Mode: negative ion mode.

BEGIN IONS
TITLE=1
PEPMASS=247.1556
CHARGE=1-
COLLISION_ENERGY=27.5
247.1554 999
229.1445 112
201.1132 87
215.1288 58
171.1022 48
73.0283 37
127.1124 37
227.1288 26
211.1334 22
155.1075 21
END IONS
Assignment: C12H23O5-; most likely C12H24O5 as [M-H]-. No structure assigned.
Structure candidates for C12H24O5 [M-H]-, most likely first: O=C(O)CCCCCCCC(O)C(O)CCO (in silico): 0.12; CC(O)C(O)C(O)CCCCCCCC(=O)O (in silico): 0.06; not listed: 0.82
Peaks: 127.1124 C8H15O-; 155.1075 C9H15O2- (loss of C3H8O3); 171.1022 C9H15O3- (loss of C3H8O2); 201.1132 C10H17O4- (loss of C2H6O); 215.1288 C11H19O4- (loss of CH4O); 229.1445 C12H21O4- (loss of H2O); 247.1554 C12H23O5- precursor

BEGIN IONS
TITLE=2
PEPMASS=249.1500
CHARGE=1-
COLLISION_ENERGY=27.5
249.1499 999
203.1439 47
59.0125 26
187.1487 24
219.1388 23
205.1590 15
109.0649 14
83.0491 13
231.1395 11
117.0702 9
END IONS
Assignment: The ion is C15H21O3-.
Peaks: 187.1487 C14H19- (loss of CH2O3); 203.1439 C14H19O- (loss of CH2O2); 219.1388 C14H19O2- (loss of CH2O); 231.1395 C15H19O2- (loss of H2O); 249.1499 C15H21O3- precursor

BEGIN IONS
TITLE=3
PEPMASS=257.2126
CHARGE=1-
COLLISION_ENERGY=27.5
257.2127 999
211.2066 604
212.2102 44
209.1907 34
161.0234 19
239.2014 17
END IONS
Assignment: The ion is C15H29O3-. Likely class: Fatty Acyls.
Peaks: 209.1907 C14H25O- (loss of CH4O2); 211.2066 C14H27O- (loss of CH2O2); 257.2127 C15H29O3- precursor

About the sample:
Species named by the depositors: Solidago canadensis
Instrument: Q Exactive
Project: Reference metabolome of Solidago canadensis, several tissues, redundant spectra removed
